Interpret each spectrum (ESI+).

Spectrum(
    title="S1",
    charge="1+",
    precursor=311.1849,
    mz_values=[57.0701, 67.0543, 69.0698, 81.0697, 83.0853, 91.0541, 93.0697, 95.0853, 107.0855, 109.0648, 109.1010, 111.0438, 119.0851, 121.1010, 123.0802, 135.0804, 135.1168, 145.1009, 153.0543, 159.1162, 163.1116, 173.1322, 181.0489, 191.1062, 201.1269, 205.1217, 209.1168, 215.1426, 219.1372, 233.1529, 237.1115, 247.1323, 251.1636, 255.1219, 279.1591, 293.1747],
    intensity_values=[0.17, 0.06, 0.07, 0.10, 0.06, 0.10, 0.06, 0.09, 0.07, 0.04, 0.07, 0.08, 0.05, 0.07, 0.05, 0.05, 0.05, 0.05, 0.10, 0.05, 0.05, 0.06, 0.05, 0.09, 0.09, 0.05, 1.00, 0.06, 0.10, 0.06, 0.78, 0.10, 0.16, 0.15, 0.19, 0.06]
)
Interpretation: Composition C17H27O5+; not identified further. Estimated probability 0.99. Retention time: 9.4 min.
Peak assignments: m/z 57.0701 C4H9+; m/z 67.0543 C5H7+; m/z 69.0698 C5H9+; m/z 81.0697 C6H9+; m/z 83.0853 C6H11+; m/z 91.0541 C7H7+; m/z 93.0697 C7H9+; m/z 95.0853 C7H11+; m/z 107.0855 C8H11+; m/z 109.0648 C7H9O+; m/z 109.1010 C8H13+; m/z 111.0438 C6H7O2+; m/z 119.0851 C9H11+ (loss of C8H16O5); m/z 121.1010 C9H13+ (loss of C8H14O5); m/z 123.0802 C8H11O+ (loss of C9H16O4); m/z 135.0804 C9H11O+ (loss of C8H16O4); m/z 135.1168 C10H15+ (loss of C7H12O5); m/z 145.1009 C11H13+ (loss of C6H14O5); m/z 153.0543 C8H9O3+ (loss of C9H18O2); m/z 159.1162 C12H15+ (loss of C5H12O5); m/z 163.1116 C11H15O+ (loss of C6H12O4); m/z 173.1322 C13H17+ (loss of C4H10O5); m/z 181.0489 C9H9O4+ (loss of C8H18O); m/z 191.1062 C12H15O2+ (loss of C5H12O3); m/z 201.1269 C14H17O+ (loss of C3H10O4); m/z 205.1217 C13H17O2+ (loss of C4H10O3); m/z 209.1168 C12H17O3+ (loss of C5H10O2); m/z 215.1426 C15H19O+ (loss of C2H8O4); m/z 219.1372 C14H19O2+ (loss of C3H8O3); m/z 233.1529 C15H21O2+ (loss of C2H6O3); m/z 237.1115 C13H17O4+ (loss of C4H10O); m/z 247.1323 C15H19O3+ (loss of C2H8O2); m/z 251.1636 C15H23O3+ (loss of C2H4O2); m/z 255.1219 C13H19O5+ (loss of C4H8); m/z 279.1591 C16H23O4+ (loss of CH4O); m/z 293.1747 C17H25O4+ (loss of H2O)

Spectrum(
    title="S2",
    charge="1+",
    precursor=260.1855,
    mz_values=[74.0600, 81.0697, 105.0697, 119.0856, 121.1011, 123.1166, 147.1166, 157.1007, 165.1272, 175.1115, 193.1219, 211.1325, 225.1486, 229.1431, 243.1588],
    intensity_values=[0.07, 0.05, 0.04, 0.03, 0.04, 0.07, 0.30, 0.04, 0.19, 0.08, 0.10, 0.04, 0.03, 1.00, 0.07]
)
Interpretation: Composition C13H26NO4+; not identified further. Estimated probability 1.00. Retention time: 9.3 min.
Peak assignments: m/z 81.0697 C6H9+ (loss of C7H17NO4); m/z 105.0697 C8H9+ (loss of C5H17NO4); m/z 123.1166 C9H15+ (loss of C4H11NO4); m/z 147.1166 C11H15+ (loss of C2H11NO4); m/z 157.1007 C12H13+ (loss of CH13NO4); m/z 165.1272 C11H17O+ (loss of C2H9NO3); m/z 175.1115 C12H15O+ (loss of CH11NO3); m/z 193.1219 C12H17O2+ (loss of CH9NO2); m/z 211.1325 C12H19O3+ (loss of CH7NO); m/z 229.1431 C12H21O4+ (loss of CH5N); m/z 243.1588 C13H23O4+ (loss of NH3)

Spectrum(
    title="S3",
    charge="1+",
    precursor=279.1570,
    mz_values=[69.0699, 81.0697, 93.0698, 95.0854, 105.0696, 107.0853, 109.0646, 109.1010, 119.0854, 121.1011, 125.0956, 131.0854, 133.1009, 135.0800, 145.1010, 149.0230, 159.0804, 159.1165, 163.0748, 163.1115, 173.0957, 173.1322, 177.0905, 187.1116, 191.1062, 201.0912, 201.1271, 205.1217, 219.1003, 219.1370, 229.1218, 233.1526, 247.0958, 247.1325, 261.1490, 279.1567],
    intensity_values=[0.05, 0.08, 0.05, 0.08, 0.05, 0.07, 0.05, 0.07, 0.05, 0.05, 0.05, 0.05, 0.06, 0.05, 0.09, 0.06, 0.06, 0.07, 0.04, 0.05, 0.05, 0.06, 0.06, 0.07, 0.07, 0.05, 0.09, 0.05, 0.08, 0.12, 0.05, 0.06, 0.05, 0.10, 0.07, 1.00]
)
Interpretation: Composition C16H23O4+; not identified further. Estimated probability 1.00. Retention time: 9.2 min.
Peak assignments: m/z 69.0699 C5H9+; m/z 81.0697 C6H9+ (loss of C10H14O4); m/z 93.0698 C7H9+ (loss of C9H14O4); m/z 95.0854 C7H11+ (loss of C9H12O4); m/z 105.0696 C8H9+ (loss of C8H14O4); m/z 107.0853 C8H11+ (loss of C8H12O4); m/z 109.0646 C7H9O+ (loss of C9H14O3); m/z 109.1010 C8H13+ (loss of C8H10O4); m/z 119.0854 C9H11+ (loss of C7H12O4); m/z 121.1011 C9H13+ (loss of C7H10O4); m/z 125.0956 C8H13O+ (loss of C8H10O3); m/z 131.0854 C10H11+ (loss of C6H12O4); m/z 133.1009 C10H13+ (loss of C6H10O4); m/z 135.0800 C9H11O+ (loss of C7H12O3); m/z 145.1010 C11H13+ (loss of C5H10O4); m/z 149.0230 C8H5O3+ (loss of C8H18O); m/z 159.0804 C11H11O+ (loss of C5H12O3); m/z 159.1165 C12H15+ (loss of C4H8O4); m/z 163.0748 C10H11O2+ (loss of C6H12O2); m/z 163.1115 C11H15O+ (loss of C5H8O3); m/z 173.0957 C12H13O+ (loss of C4H10O3); m/z 173.1322 C13H17+ (loss of C3H6O4); m/z 177.0905 C11H13O2+ (loss of C5H10O2); m/z 187.1116 C13H15O+ (loss of C3H8O3); m/z 191.1062 C12H15O2+ (loss of C4H8O2); m/z 201.0912 C13H13O2+ (loss of C3H10O2); m/z 201.1271 C14H17O+ (loss of C2H6O3); m/z 205.1217 C13H17O2+ (loss of C3H6O2); m/z 219.1003 C13H15O3+ (loss of C3H8O); m/z 219.1370 C14H19O2+ (loss of C2H4O2); m/z 229.1218 C15H17O2+ (loss of CH6O2); m/z 233.1526 C15H21O2+ (loss of CH2O2); m/z 247.1325 C15H19O3+ (loss of CH4O); m/z 261.1490 C16H21O3+ (loss of H2O); m/z 279.1567 C16H23O4+ precursor

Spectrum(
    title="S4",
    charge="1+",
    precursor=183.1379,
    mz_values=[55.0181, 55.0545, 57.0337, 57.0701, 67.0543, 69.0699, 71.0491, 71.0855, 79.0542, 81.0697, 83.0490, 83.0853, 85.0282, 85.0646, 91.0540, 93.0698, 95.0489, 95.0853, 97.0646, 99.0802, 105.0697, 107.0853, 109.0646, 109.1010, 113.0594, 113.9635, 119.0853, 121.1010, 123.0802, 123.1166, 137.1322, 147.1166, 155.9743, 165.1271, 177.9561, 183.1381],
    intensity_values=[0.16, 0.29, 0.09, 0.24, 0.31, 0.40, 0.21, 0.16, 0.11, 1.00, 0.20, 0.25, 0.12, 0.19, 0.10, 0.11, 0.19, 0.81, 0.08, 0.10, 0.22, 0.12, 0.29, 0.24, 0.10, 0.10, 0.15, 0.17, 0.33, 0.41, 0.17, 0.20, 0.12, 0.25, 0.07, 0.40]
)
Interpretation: Composition C11H19O2+; not identified further. Estimated probability 1.00. Retention time: 9.4 min.
Peak assignments: m/z 55.0181 C3H3O+ (loss of C8H16O); m/z 55.0545 C4H7+ (loss of C7H12O2); m/z 57.0337 C3H5O+ (loss of C8H14O); m/z 57.0701 C4H9+ (loss of C7H10O2); m/z 67.0543 C5H7+ (loss of C6H12O2); m/z 69.0699 C5H9+ (loss of C6H10O2); m/z 71.0491 C4H7O+ (loss of C7H12O); m/z 71.0855 C5H11+ (loss of C6H8O2); m/z 79.0542 C6H7+ (loss of C5H12O2); m/z 81.0697 C6H9+ (loss of C5H10O2); m/z 83.0490 C5H7O+ (loss of C6H12O); m/z 83.0853 C6H11+ (loss of C5H8O2); m/z 85.0282 C4H5O2+ (loss of C7H14); m/z 85.0646 C5H9O+ (loss of C6H10O); m/z 91.0540 C7H7+ (loss of C4H12O2); m/z 93.0698 C7H9+ (loss of C4H10O2); m/z 95.0489 C6H7O+ (loss of C5H12O); m/z 95.0853 C7H11+ (loss of C4H8O2); m/z 97.0646 C6H9O+ (loss of C5H10O); m/z 99.0802 C6H11O+ (loss of C5H8O); m/z 105.0697 C8H9+ (loss of C3H10O2); m/z 107.0853 C8H11+ (loss of C3H8O2); m/z 109.0646 C7H9O+ (loss of C4H10O); m/z 109.1010 C8H13+ (loss of C3H6O2); m/z 113.0594 C6H9O2+ (loss of C5H10); m/z 119.0853 C9H11+ (loss of C2H8O2); m/z 121.1010 C9H13+ (loss of C2H6O2); m/z 123.0802 C8H11O+ (loss of C3H8O); m/z 123.1166 C9H15+ (loss of C2H4O2); m/z 137.1322 C10H17+ (loss of CH2O2); m/z 147.1166 C11H15+ (loss of 2 H2O); m/z 165.1271 C11H17O+ (loss of H2O); m/z 183.1381 C11H19O2+ precursor

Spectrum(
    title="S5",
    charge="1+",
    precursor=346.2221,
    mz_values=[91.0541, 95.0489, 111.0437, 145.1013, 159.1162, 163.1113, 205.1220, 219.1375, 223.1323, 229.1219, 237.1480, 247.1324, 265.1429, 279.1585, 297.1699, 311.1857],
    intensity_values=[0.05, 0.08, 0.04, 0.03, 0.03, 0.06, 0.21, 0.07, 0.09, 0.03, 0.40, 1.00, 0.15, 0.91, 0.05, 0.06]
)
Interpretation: C17H32NO6+; most likely C17H28O6 as [M+NH4]+. No structure assigned. Estimated probability 0.99. Retention time: 9.5 min.
Peak assignments: m/z 91.0541 C7H7+; m/z 95.0489 C6H7O+; m/z 163.1113 C11H15O+ (loss of C6H17NO5); m/z 219.1375 C14H19O2+ (loss of C3H13NO4); m/z 237.1480 C14H21O3+ (loss of C3H11NO3); m/z 247.1324 C15H19O3+ (loss of C2H13NO3); m/z 265.1429 C15H21O4+ (loss of C2H11NO2); m/z 279.1585 C16H23O4+ (loss of CH9NO2); m/z 297.1699 C16H25O5+ (loss of CH7NO); m/z 311.1857 C17H27O5+ (loss of H2O + NH3)

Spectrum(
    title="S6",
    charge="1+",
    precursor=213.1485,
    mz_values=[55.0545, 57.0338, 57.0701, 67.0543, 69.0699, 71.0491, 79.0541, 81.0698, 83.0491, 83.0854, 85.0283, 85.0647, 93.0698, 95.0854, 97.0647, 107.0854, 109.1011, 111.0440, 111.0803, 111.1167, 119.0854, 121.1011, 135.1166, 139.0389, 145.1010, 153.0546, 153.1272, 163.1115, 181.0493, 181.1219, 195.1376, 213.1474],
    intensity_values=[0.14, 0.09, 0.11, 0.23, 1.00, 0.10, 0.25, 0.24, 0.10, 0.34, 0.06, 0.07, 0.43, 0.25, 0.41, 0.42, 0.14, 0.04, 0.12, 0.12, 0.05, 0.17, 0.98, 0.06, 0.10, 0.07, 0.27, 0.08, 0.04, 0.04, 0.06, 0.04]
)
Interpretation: Composition C12H21O3+; not identified further. Estimated probability 1.00. Retention time: 9.2 min.
Peak assignments: m/z 55.0545 C4H7+ (loss of C8H14O3); m/z 57.0338 C3H5O+ (loss of C9H16O2); m/z 57.0701 C4H9+ (loss of C8H12O3); m/z 67.0543 C5H7+ (loss of C7H14O3); m/z 69.0699 C5H9+ (loss of C7H12O3); m/z 71.0491 C4H7O+ (loss of C8H14O2); m/z 79.0541 C6H7+ (loss of C6H14O3); m/z 81.0698 C6H9+ (loss of C6H12O3); m/z 83.0491 C5H7O+ (loss of C7H14O2); m/z 83.0854 C6H11+ (loss of C6H10O3); m/z 85.0283 C4H5O2+ (loss of C8H16O); m/z 85.0647 C5H9O+ (loss of C7H12O2); m/z 93.0698 C7H9+ (loss of C5H12O3); m/z 95.0854 C7H11+ (loss of C5H10O3); m/z 97.0647 C6H9O+ (loss of C6H12O2); m/z 107.0854 C8H11+ (loss of C4H10O3); m/z 109.1011 C8H13+ (loss of C4H8O3); m/z 111.0803 C7H11O+ (loss of C5H10O2); m/z 111.1167 C8H15+ (loss of C4H6O3); m/z 119.0854 C9H11+ (loss of C3H10O3); m/z 121.1011 C9H13+ (loss of C3H8O3); m/z 135.1166 C10H15+ (loss of C2H6O3); m/z 145.1010 C11H13+ (loss of CH8O3); m/z 153.1272 C10H17O+ (loss of C2H4O2); m/z 163.1115 C11H15O+ (loss of CH6O2); m/z 195.1376 C12H19O2+ (loss of H2O); m/z 213.1474 C12H21O3+ precursor

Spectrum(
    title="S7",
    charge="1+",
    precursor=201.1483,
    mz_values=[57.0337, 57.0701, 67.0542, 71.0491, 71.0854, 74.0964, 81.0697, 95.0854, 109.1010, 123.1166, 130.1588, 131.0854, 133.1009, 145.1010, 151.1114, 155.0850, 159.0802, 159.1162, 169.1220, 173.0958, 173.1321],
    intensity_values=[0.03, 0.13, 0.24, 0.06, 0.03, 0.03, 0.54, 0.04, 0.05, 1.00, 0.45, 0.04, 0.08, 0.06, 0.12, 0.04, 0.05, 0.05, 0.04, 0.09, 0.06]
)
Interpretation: C11H21O3+; most likely C11H20O3 as [M+H]+. No structure assigned. Estimated probability 0.97. Retention time: 9.3 min.
Peak assignments: m/z 57.0701 C4H9+ (loss of C7H12O3); m/z 67.0542 C5H7+ (loss of C6H14O3); m/z 71.0491 C4H7O+ (loss of C7H14O2); m/z 81.0697 C6H9+ (loss of C5H12O3); m/z 109.1010 C8H13+ (loss of C3H8O3); m/z 123.1166 C9H15+ (loss of C2H6O3); m/z 133.1009 C10H13+ (loss of CH8O3); m/z 151.1114 C10H15O+ (loss of CH6O2); m/z 169.1220 C10H17O2+ (loss of CH4O)

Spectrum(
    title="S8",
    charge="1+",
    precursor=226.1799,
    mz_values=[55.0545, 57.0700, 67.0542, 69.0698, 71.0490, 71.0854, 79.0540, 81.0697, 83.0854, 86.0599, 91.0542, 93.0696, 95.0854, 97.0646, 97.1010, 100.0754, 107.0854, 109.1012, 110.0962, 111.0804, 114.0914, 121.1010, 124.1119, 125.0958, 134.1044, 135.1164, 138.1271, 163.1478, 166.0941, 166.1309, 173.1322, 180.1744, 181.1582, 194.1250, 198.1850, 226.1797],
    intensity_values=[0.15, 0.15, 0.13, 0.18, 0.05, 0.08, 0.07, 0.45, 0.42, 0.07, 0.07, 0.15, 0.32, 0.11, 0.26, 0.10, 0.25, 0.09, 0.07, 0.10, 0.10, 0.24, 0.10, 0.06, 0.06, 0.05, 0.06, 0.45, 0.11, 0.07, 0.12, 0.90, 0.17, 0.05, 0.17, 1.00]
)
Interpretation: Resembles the [M+H-H2O]+ spectrum of FA 13:1;O2 (m/z 227.1642); the precursor differs by +HN -O. Ion formula C13H24NO2+. Probably O replaced by NH (such as acid to amide); the site is not known. The formula is firmer than the structure. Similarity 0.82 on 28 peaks. Retention time: 9.5 min.
Peak assignments: m/z 55.0545 C4H7+ (loss of C9H17NO2); m/z 57.0700 C4H9+ (loss of C9H15NO2); m/z 67.0542 C5H7+ (loss of C8H17NO2); m/z 69.0698 C5H9+ (loss of C8H15NO2); m/z 71.0490 C4H7O+ (loss of C9H17NO); m/z 71.0854 C5H11+ (loss of C8H13NO2); m/z 79.0540 C6H7+ (loss of C7H17NO2); m/z 81.0697 C6H9+ (loss of C7H15NO2); m/z 83.0854 C6H11+ (loss of C7H13NO2); m/z 93.0696 C7H9+ (loss of C6H15NO2); m/z 95.0854 C7H11+ (loss of C6H13NO2); m/z 97.0646 C6H9O+ (loss of C7H15NO); m/z 97.1010 C7H13+ (loss of C6H11NO2); m/z 100.0754 C5H10NO+ (loss of C8H14O); m/z 107.0854 C8H11+ (loss of C5H13NO2); m/z 109.1012 C8H13+ (loss of C5H11NO2); m/z 110.0962 C7H12N+ (loss of C6H12O2); m/z 111.0804 C7H11O+ (loss of C6H13NO); m/z 114.0914 C6H12NO+ (loss of C7H12O); m/z 121.1010 C9H13+ (loss of C4H11NO2); m/z 124.1119 C8H14N+ (loss of C5H10O2); m/z 125.0958 C8H13O+ (loss of C5H11NO); m/z 135.1164 C10H15+ (loss of C3H9NO2); m/z 138.1271 C9H16N+ (loss of C4H8O2); m/z 163.1478 C12H19+ (loss of CH5NO2); m/z 180.1744 C12H22N+ (loss of CH2O2); m/z 181.1582 C12H21O+ (loss of CH3NO); m/z 226.1797 C13H24NO2+ precursor

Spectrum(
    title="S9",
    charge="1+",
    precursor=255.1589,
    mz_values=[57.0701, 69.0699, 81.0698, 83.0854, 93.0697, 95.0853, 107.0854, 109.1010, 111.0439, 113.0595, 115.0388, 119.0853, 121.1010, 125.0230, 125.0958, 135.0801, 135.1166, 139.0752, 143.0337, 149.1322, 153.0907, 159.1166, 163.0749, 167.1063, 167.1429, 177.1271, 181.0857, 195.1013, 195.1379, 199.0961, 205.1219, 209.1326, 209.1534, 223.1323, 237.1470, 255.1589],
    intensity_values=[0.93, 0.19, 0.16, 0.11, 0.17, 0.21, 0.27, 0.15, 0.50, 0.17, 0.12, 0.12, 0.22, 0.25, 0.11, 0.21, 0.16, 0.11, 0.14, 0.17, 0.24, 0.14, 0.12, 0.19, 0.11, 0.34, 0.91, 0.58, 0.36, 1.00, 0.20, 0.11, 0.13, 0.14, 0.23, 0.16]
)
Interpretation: Composition C14H23O4+; not identified further. Estimated probability 0.99. Retention time: 9.3 min.
Peak assignments: m/z 57.0701 C4H9+ (loss of C10H14O4); m/z 69.0699 C5H9+ (loss of C9H14O4); m/z 81.0698 C6H9+ (loss of C8H14O4); m/z 83.0854 C6H11+ (loss of C8H12O4); m/z 93.0697 C7H9+ (loss of C7H14O4); m/z 95.0853 C7H11+ (loss of C7H12O4); m/z 107.0854 C8H11+ (loss of C6H12O4); m/z 109.1010 C8H13+ (loss of C6H10O4); m/z 111.0439 C6H7O2+ (loss of C8H16O2); m/z 113.0595 C6H9O2+ (loss of C8H14O2); m/z 115.0388 C5H7O3+ (loss of C9H16O); m/z 119.0853 C9H11+ (loss of C5H12O4); m/z 121.1010 C9H13+ (loss of C5H10O4); m/z 125.0230 C6H5O3+ (loss of C8H18O); m/z 125.0958 C8H13O+ (loss of C6H10O3); m/z 135.0801 C9H11O+ (loss of C5H12O3); m/z 135.1166 C10H15+ (loss of C4H8O4); m/z 139.0752 C8H11O2+ (loss of C6H12O2); m/z 143.0337 C6H7O4+ (loss of C8H16); m/z 149.1322 C11H17+ (loss of C3H6O4); m/z 153.0907 C9H13O2+ (loss of C5H10O2); m/z 159.1166 C12H15+ (loss of C2H8O4); m/z 167.1063 C10H15O2+ (loss of C4H8O2); m/z 167.1429 C11H19O+ (loss of C3H4O3); m/z 177.1271 C12H17O+ (loss of C2H6O3); m/z 181.0857 C10H13O3+ (loss of C4H10O); m/z 195.1013 C11H15O3+ (loss of C3H8O); m/z 195.1379 C12H19O2+ (loss of C2H4O2); m/z 199.0961 C10H15O4+ (loss of C4H8); m/z 205.1219 C13H17O2+ (loss of CH6O2); m/z 209.1534 C13H21O2+ (loss of CH2O2); m/z 223.1323 C13H19O3+ (loss of CH4O); m/z 237.1470 C14H21O3+ (loss of H2O); m/z 255.1589 C14H23O4+ precursor

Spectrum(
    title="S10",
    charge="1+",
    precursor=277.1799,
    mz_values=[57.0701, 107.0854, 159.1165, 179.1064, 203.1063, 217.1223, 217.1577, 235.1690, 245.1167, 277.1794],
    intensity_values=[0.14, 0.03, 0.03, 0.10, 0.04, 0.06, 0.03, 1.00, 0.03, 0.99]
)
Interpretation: Composition C17H25O3+; not identified further. Estimated probability 0.99. Retention time: 9.3 min.
Peak assignments: m/z 57.0701 C4H9+; m/z 179.1064 C11H15O2+ (loss of C6H10O); m/z 217.1223 C14H17O2+ (loss of C3H8O); m/z 235.1690 C15H23O2+ (loss of C2H2O); m/z 277.1794 C17H25O3+ precursor

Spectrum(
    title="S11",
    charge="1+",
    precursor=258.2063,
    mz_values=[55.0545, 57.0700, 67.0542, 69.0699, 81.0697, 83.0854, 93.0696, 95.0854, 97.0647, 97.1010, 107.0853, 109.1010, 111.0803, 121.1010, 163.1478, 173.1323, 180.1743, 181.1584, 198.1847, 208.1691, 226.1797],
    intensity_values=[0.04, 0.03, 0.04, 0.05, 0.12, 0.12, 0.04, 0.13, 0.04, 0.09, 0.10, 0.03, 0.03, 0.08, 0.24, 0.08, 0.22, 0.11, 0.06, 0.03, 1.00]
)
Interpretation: C14H28NO3+; most likely C14H27NO3 as [M+H]+. No structure assigned. Class: Fatty Acyls. Estimated probability 0.99. Retention time: 9.5 min.
Structure candidates for C14H27NO3 [M+H]+, most likely first: COC(=O)CCCCCCCCCCCC(N)=O (in silico) (0.09); 14-amino-14-oxotetradecanoic acid, NC(=O)CCCCCCCCCCCCC(=O)O (in silico) (0.03); other (0.88)
Peak assignments: m/z 67.0542 C5H7+ (loss of C9H21NO3); m/z 69.0699 C5H9+ (loss of C9H19NO3); m/z 81.0697 C6H9+ (loss of C8H19NO3); m/z 83.0854 C6H11+ (loss of C8H17NO3); m/z 95.0854 C7H11+ (loss of C7H17NO3); m/z 97.0647 C6H9O+ (loss of C8H19NO2); m/z 97.1010 C7H13+ (loss of C7H15NO3); m/z 107.0853 C8H11+ (loss of C6H17NO3); m/z 121.1010 C9H13+ (loss of C5H15NO3); m/z 163.1478 C12H19+ (loss of C2H9NO3); m/z 173.1323 C13H17+ (loss of CH11NO3); m/z 180.1743 C12H22N+ (loss of C2H6O3); m/z 181.1584 C12H21O+ (loss of C2H7NO2); m/z 198.1847 C12H24NO+ (loss of C2H4O2); m/z 226.1797 C13H24NO2+ (loss of CH4O)

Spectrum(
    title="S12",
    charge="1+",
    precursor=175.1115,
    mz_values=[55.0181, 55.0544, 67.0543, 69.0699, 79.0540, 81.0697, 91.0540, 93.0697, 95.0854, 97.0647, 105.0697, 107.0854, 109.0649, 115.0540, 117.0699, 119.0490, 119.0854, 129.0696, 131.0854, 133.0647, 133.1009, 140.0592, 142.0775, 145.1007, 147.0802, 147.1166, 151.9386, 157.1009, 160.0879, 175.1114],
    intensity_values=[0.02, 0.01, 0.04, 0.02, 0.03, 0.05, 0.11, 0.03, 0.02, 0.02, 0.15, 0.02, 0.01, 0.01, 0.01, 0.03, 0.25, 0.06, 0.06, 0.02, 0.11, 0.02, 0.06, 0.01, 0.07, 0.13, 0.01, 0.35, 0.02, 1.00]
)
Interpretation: Composition C12H15O+; not identified further. Possibly formed in the source. Estimated probability 1.00. Retention time: 9.3 min.
Peak assignments: m/z 55.0181 C3H3O+ (loss of C9H12); m/z 67.0543 C5H7+ (loss of C7H8O); m/z 69.0699 C5H9+ (loss of C7H6O); m/z 79.0540 C6H7+ (loss of C6H8O); m/z 81.0697 C6H9+ (loss of C6H6O); m/z 91.0540 C7H7+ (loss of C5H8O); m/z 93.0697 C7H9+ (loss of C5H6O); m/z 95.0854 C7H11+ (loss of C5H4O); m/z 97.0647 C6H9O+ (loss of C6H6); m/z 105.0697 C8H9+ (loss of C4H6O); m/z 107.0854 C8H11+ (loss of C4H4O); m/z 109.0649 C7H9O+ (loss of C5H6); m/z 119.0490 C8H7O+ (loss of C4H8); m/z 119.0854 C9H11+ (loss of C3H4O); m/z 129.0696 C10H9+ (loss of C2H6O); m/z 131.0854 C10H11+ (loss of C2H4O); m/z 133.0647 C9H9O+ (loss of C3H6); m/z 133.1009 C10H13+ (loss of C2H2O); m/z 142.0775 C11H10+•; m/z 147.0802 C10H11O+ (loss of C2H4); m/z 147.1166 C11H15+ (loss of CO); m/z 157.1009 C12H13+ (loss of H2O); m/z 175.1114 C12H15O+ precursor

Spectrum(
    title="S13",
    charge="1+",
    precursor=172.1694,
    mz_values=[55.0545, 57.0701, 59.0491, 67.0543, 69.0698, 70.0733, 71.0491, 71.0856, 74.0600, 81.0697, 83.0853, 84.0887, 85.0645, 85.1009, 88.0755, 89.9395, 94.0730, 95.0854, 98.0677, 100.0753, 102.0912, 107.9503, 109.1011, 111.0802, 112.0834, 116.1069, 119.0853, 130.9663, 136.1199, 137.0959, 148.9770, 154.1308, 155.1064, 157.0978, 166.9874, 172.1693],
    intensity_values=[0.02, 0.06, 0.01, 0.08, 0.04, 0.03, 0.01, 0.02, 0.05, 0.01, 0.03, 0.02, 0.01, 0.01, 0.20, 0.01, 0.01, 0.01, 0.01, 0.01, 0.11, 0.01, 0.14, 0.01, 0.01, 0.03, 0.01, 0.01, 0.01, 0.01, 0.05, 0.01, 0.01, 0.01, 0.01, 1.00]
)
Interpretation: C10H22NO+; most likely C10H21NO as [M+H]+. No structure assigned. Estimated probability 0.97. Retention time: 9.5 min.
Structure candidates for C10H21NO [M+H]+, most likely first: Decanamide, CCCCCCCCCC(N)=O (0.44); other (0.56)
Peak assignments: m/z 55.0545 C4H7+ (loss of C6H15NO); m/z 57.0701 C4H9+ (loss of C6H13NO); m/z 59.0491 C3H7O+ (loss of C7H15N); m/z 67.0543 C5H7+ (loss of C5H15NO); m/z 69.0698 C5H9+ (loss of C5H13NO); m/z 71.0491 C4H7O+ (loss of C6H15N); m/z 71.0856 C5H11+ (loss of C5H11NO); m/z 74.0600 C3H8NO+ (loss of C7H14); m/z 81.0697 C6H9+ (loss of C4H13NO); m/z 83.0853 C6H11+ (loss of C4H11NO); m/z 85.0645 C5H9O+ (loss of C5H13N); m/z 85.1009 C6H13+ (loss of C4H9NO); m/z 88.0755 C4H10NO+ (loss of C6H12); m/z 95.0854 C7H11+ (loss of C3H11NO); m/z 100.0753 C5H10NO+ (loss of C5H12); m/z 102.0912 C5H12NO+ (loss of C5H10); m/z 109.1011 C8H13+ (loss of C2H9NO); m/z 116.1069 C6H14NO+ (loss of C4H8); m/z 172.1693 C10H22NO+ precursor

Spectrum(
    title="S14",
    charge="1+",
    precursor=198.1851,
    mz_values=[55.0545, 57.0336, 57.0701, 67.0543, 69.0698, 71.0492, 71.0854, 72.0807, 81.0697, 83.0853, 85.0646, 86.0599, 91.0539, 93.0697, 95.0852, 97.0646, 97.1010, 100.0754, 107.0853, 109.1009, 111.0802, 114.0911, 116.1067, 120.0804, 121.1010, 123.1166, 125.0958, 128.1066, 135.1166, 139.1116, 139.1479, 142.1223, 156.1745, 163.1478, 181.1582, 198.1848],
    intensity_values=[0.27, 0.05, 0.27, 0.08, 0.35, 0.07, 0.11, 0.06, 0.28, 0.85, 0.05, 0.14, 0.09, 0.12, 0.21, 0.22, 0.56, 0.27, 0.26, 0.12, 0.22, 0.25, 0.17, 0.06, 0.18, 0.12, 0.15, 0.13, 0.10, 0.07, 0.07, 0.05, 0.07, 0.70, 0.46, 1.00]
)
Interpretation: Composition C12H24NO+; not identified further. Estimated probability 1.00. May be an in-source fragment of S8. Retention time: 9.4 min.
Peak assignments: m/z 55.0545 C4H7+ (loss of C8H17NO); m/z 57.0336 C3H5O+ (loss of C9H19N); m/z 57.0701 C4H9+ (loss of C8H15NO); m/z 67.0543 C5H7+ (loss of C7H17NO); m/z 69.0698 C5H9+ (loss of C7H15NO); m/z 71.0492 C4H7O+ (loss of C8H17N); m/z 71.0854 C5H11+ (loss of C7H13NO); m/z 72.0807 C4H10N+ (loss of C8H14O); m/z 81.0697 C6H9+ (loss of C6H15NO); m/z 83.0853 C6H11+ (loss of C6H13NO); m/z 85.0646 C5H9O+ (loss of C7H15N); m/z 86.0599 C4H8NO+ (loss of C8H16); m/z 91.0539 C7H7+ (loss of C5H17NO); m/z 93.0697 C7H9+ (loss of C5H15NO); m/z 95.0852 C7H11+ (loss of C5H13NO); m/z 97.0646 C6H9O+ (loss of C6H15N); m/z 97.1010 C7H13+ (loss of C5H11NO); m/z 100.0754 C5H10NO+ (loss of C7H14); m/z 107.0853 C8H11+ (loss of C4H13NO); m/z 109.1009 C8H13+ (loss of C4H11NO); m/z 111.0802 C7H11O+ (loss of C5H13N); m/z 114.0911 C6H12NO+ (loss of C6H12); m/z 116.1067 C6H14NO+ (loss of C6H10); m/z 121.1010 C9H13+ (loss of C3H11NO); m/z 123.1166 C9H15+ (loss of C3H9NO); m/z 125.0958 C8H13O+ (loss of C4H11N); m/z 128.1066 C7H14NO+ (loss of C5H10); m/z 135.1166 C10H15+ (loss of C2H9NO); m/z 139.1116 C9H15O+ (loss of C3H9N); m/z 139.1479 C10H19+ (loss of C2H5NO); m/z 142.1223 C8H16NO+ (loss of C4H8); m/z 156.1745 C10H22N+ (loss of C2H2O); m/z 163.1478 C12H19+ (loss of H2O + NH3); m/z 181.1582 C12H21O+ (loss of NH3); m/z 198.1848 C12H24NO+ precursor

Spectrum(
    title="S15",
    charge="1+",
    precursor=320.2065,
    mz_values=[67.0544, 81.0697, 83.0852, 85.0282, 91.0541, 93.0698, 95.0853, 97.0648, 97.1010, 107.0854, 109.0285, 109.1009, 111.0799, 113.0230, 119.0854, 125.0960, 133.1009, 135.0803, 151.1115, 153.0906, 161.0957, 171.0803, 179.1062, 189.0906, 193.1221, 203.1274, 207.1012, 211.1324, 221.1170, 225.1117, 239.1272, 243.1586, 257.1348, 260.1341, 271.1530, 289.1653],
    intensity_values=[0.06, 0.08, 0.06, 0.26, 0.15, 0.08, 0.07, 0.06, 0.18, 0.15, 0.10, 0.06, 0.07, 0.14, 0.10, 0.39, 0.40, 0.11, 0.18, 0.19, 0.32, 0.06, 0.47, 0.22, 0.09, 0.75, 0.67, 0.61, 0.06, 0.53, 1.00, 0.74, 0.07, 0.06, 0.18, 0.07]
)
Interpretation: C15H30NO6+; most likely C15H26O6 as [M+NH4]+. No structure assigned. Estimated probability 0.99. Retention time: 9.3 min.
Peak assignments: m/z 67.0544 C5H7+; m/z 81.0697 C6H9+; m/z 83.0852 C6H11+; m/z 85.0282 C4H5O2+; m/z 91.0541 C7H7+; m/z 93.0698 C7H9+; m/z 95.0853 C7H11+; m/z 97.0648 C6H9O+; m/z 97.1010 C7H13+; m/z 107.0854 C8H11+; m/z 109.0285 C6H5O2+; m/z 109.1009 C8H13+; m/z 111.0799 C7H11O+; m/z 113.0230 C5H5O3+; m/z 119.0854 C9H11+; m/z 125.0960 C8H13O+ (loss of C7H17NO5); m/z 133.1009 C10H13+ (loss of C5H17NO6); m/z 135.0803 C9H11O+ (loss of C6H19NO5); m/z 151.1115 C10H15O+ (loss of C5H15NO5); m/z 153.0906 C9H13O2+ (loss of C6H17NO4); m/z 161.0957 C11H13O+ (loss of C4H17NO5); m/z 171.0803 C12H11O+ (loss of C3H19NO5); m/z 189.0906 C12H13O2+ (loss of C3H17NO4); m/z 193.1221 C12H17O2+ (loss of C3H13NO4); m/z 203.1274 C10H19O4+ (loss of C5H11NO2); m/z 207.1012 C12H15O3+ (loss of C3H15NO3); m/z 211.1324 C12H19O3+ (loss of C3H11NO3); m/z 221.1170 C13H17O3+ (loss of C2H13NO3); m/z 225.1117 C12H17O4+ (loss of C3H13NO2); m/z 239.1272 C13H19O4+ (loss of C2H11NO2); m/z 243.1586 C13H23O4+ (loss of C2H7NO2); m/z 271.1530 C14H23O5+ (loss of CH7NO)

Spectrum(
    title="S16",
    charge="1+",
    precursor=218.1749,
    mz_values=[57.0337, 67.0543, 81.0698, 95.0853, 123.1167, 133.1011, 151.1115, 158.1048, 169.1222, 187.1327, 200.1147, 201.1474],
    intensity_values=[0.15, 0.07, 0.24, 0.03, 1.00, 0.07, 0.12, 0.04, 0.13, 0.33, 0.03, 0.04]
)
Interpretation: C11H24NO3+; most likely C11H20O3 as [M+NH4]+. No structure assigned. Estimated probability 0.96. Retention time: 9.2 min.
Peak assignments: m/z 57.0337 C3H5O+ (loss of C8H19NO2); m/z 67.0543 C5H7+ (loss of C6H17NO3); m/z 81.0698 C6H9+ (loss of C5H15NO3); m/z 123.1167 C9H15+ (loss of C2H9NO3); m/z 133.1011 C10H13+ (loss of CH11NO3); m/z 151.1115 C10H15O+ (loss of CH9NO2); m/z 169.1222 C10H17O2+ (loss of CH7NO); m/z 187.1327 C10H19O3+ (loss of CH5N); m/z 201.1474 C11H21O3+ (loss of NH3)

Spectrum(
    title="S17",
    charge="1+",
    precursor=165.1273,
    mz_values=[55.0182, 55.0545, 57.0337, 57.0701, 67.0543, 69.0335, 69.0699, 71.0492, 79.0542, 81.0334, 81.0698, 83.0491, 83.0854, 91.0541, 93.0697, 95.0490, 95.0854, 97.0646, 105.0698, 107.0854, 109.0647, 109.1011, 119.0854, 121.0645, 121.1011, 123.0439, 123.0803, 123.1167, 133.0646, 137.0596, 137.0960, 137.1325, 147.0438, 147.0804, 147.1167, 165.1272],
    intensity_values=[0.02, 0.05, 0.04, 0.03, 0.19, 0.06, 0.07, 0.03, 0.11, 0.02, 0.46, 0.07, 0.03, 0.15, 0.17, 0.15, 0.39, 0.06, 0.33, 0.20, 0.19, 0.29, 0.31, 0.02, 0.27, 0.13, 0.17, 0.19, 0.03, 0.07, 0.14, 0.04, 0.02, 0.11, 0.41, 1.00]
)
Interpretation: Composition C11H17O+; not identified further. Estimated probability 1.00. Retention time: 9.2 min.
Peak assignments: m/z 55.0182 C3H3O+ (loss of C8H14); m/z 55.0545 C4H7+ (loss of C7H10O); m/z 57.0337 C3H5O+ (loss of C8H12); m/z 57.0701 C4H9+ (loss of C7H8O); m/z 67.0543 C5H7+ (loss of C6H10O); m/z 69.0335 C4H5O+ (loss of C7H12); m/z 69.0699 C5H9+ (loss of C6H8O); m/z 71.0492 C4H7O+ (loss of C7H10); m/z 79.0542 C6H7+ (loss of C5H10O); m/z 81.0334 C5H5O+ (loss of C6H12); m/z 81.0698 C6H9+ (loss of C5H8O); m/z 83.0491 C5H7O+ (loss of C6H10); m/z 83.0854 C6H11+ (loss of C5H6O); m/z 91.0541 C7H7+ (loss of C4H10O); m/z 93.0697 C7H9+ (loss of C4H8O); m/z 95.0490 C6H7O+ (loss of C5H10); m/z 95.0854 C7H11+ (loss of C4H6O); m/z 97.0646 C6H9O+ (loss of C5H8); m/z 105.0698 C8H9+ (loss of C3H8O); m/z 107.0854 C8H11+ (loss of C3H6O); m/z 109.0647 C7H9O+ (loss of C4H8); m/z 109.1011 C8H13+ (loss of C3H4O); m/z 119.0854 C9H11+ (loss of C2H6O); m/z 121.1011 C9H13+ (loss of C2H4O); m/z 123.0803 C8H11O+ (loss of C3H6); m/z 123.1167 C9H15+ (loss of C2H2O); m/z 137.0960 C9H13O+ (loss of C2H4); m/z 137.1325 C10H17+ (loss of CO); m/z 147.1167 C11H15+ (loss of H2O); m/z 165.1272 C11H17O+ precursor

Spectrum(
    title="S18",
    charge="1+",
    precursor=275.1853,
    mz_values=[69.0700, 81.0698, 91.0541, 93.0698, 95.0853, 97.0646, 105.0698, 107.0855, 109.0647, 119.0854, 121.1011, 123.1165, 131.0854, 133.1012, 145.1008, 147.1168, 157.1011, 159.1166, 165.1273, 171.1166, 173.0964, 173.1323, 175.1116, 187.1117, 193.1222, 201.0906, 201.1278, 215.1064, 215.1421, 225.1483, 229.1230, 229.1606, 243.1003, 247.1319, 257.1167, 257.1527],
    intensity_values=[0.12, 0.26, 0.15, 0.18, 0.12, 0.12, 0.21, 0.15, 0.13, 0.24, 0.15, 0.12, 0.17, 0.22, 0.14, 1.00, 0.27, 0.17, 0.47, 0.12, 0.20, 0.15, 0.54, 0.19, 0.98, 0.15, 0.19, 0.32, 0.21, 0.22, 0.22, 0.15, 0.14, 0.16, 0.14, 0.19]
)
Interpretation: C14H27O5+; most likely C14H26O5 as [M+H]+. No structure assigned. Estimated probability 0.90. Retention time: 9.3 min.
Peak assignments: m/z 69.0700 C5H9+; m/z 81.0698 C6H9+ (loss of C8H18O5); m/z 91.0541 C7H7+ (loss of C7H20O5); m/z 93.0698 C7H9+ (loss of C7H18O5); m/z 95.0853 C7H11+ (loss of C7H16O5); m/z 97.0646 C6H9O+ (loss of C8H18O4); m/z 105.0698 C8H9+ (loss of C6H18O5); m/z 107.0855 C8H11+ (loss of C6H16O5); m/z 109.0647 C7H9O+ (loss of C7H18O4); m/z 119.0854 C9H11+ (loss of C5H16O5); m/z 121.1011 C9H13+ (loss of C5H14O5); m/z 123.1165 C9H15+ (loss of C5H12O5); m/z 131.0854 C10H11+ (loss of C4H16O5); m/z 133.1012 C10H13+ (loss of C4H14O5); m/z 145.1008 C11H13+ (loss of C3H14O5); m/z 147.1168 C11H15+ (loss of C3H12O5); m/z 157.1011 C12H13+ (loss of C2H14O5); m/z 159.1166 C12H15+ (loss of C2H12O5); m/z 165.1273 C11H17O+ (loss of C3H10O4); m/z 171.1166 C13H15+ (loss of CH12O5); m/z 173.0964 C12H13O+ (loss of C2H14O4); m/z 173.1323 C13H17+ (loss of CH10O5); m/z 175.1116 C12H15O+ (loss of C2H12O4); m/z 187.1117 C13H15O+ (loss of CH12O4); m/z 193.1222 C12H17O2+ (loss of C2H10O3); m/z 225.1483 C13H21O3+ (loss of CH6O2)

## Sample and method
Source given for the study: environmental samples
Study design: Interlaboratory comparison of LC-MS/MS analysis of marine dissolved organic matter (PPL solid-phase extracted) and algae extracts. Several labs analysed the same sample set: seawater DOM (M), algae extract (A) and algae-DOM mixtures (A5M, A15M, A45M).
Method: laboratory 16
Material: algae extract 15% in marine DOM
Extract: PPL solid-phase extraction
Project: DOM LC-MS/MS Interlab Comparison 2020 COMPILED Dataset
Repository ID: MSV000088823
